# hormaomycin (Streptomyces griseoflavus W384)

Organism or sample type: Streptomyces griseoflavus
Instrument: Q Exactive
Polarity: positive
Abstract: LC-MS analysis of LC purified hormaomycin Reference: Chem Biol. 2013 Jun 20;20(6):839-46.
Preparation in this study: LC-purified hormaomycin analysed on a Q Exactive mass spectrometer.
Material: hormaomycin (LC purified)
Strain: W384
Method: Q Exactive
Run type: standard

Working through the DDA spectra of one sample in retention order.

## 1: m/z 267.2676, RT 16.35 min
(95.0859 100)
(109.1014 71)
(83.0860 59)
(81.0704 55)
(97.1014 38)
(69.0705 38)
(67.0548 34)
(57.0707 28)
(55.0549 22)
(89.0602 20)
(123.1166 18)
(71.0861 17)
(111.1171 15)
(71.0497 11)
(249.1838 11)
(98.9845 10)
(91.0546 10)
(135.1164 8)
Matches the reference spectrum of FOH 18:2: C18H34O, ion [M+H]+.
Peaks:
- 55.0549 = C4H7+
- 57.0707 = C4H9+
- 67.0548 = C5H7+
- 69.0705 = C5H9+
- 71.0497 = C4H7O+
- 71.0861 = C5H11+
- 81.0704 = C6H9+
- 83.0860 = C6H11+
- 95.0859 = C7H11+
- 97.1014 = C7H13+
- 109.1014 = C8H13+
- 111.1171 = C8H15+
- 123.1166 = C9H15+
- 135.1164 = C10H15+

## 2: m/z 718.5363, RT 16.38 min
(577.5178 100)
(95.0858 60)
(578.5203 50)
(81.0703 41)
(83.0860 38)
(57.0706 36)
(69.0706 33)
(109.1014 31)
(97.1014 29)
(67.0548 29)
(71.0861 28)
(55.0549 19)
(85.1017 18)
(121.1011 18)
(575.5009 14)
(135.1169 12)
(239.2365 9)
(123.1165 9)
The ion is best explained as C39H77NO8P+.
Peaks:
- 55.0549 = C4H7+
- 57.0706 = C4H9+
- 67.0548 = C5H7+
- 69.0706 = C5H9+
- 71.0861 = C5H11+
- 81.0703 = C6H9+
- 83.0860 = C6H11+
- 85.1017 = C6H13+
- 95.0858 = C7H11+
- 97.1014 = C7H13+
- 109.1014 = C8H13+
- 121.1011 = C9H13+
- 123.1165 = C9H15+
- 135.1169 = C10H15+

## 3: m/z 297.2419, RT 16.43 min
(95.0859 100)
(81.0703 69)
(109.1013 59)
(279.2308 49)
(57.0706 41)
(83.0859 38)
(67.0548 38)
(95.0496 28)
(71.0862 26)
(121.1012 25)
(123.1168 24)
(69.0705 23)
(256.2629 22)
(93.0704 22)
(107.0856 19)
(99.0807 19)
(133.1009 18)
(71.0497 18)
Level 3: C18H32O3 | [M+H]+ | FA 18:2;O or isomer.
Peaks:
- 57.0706 = C4H9+
- 67.0548 = C5H7+
- 69.0705 = C5H9+
- 71.0497 = C4H7O+
- 71.0862 = C5H11+
- 81.0703 = C6H9+
- 83.0859 = C6H11+
- 93.0704 = C7H9+
- 95.0859 = C7H11+
- 99.0807 = C6H11O+
- 107.0856 = C8H11+
- 109.1013 = C8H13+
- 121.1012 = C9H13+
- 123.1168 = C9H15+
- 133.1009 = C10H13+

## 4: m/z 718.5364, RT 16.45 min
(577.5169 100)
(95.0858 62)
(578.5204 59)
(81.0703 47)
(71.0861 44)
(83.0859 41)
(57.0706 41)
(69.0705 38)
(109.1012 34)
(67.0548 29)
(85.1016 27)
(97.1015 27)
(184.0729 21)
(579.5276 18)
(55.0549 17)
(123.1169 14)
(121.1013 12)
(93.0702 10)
Level 4: C39H77NO8P+.
Peaks:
- 55.0549 = C4H7+
- 57.0706 = C4H9+
- 67.0548 = C5H7+
- 69.0705 = C5H9+
- 71.0861 = C5H11+
- 81.0703 = C6H9+
- 83.0859 = C6H11+
- 85.1016 = C6H13+
- 93.0702 = C7H9+
- 95.0858 = C7H11+
- 97.1015 = C7H13+
- 109.1012 = C8H13+
- 121.1013 = C9H13+
- 123.1169 = C9H15+
- 184.0729 = C5H15NO4P+

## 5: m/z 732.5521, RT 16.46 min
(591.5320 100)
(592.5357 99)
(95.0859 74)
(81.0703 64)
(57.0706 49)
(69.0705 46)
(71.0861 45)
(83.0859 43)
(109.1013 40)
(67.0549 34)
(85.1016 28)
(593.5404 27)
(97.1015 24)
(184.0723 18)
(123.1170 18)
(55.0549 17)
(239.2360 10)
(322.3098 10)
The ion is best explained as C40H79NO8P+.
Peaks:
- 55.0549 = C4H7+
- 57.0706 = C4H9+
- 67.0549 = C5H7+
- 69.0705 = C5H9+
- 71.0861 = C5H11+
- 81.0703 = C6H9+
- 83.0859 = C6H11+
- 85.1016 = C6H13+
- 95.0859 = C7H11+
- 97.1015 = C7H13+
- 109.1013 = C8H13+
- 123.1170 = C9H15+
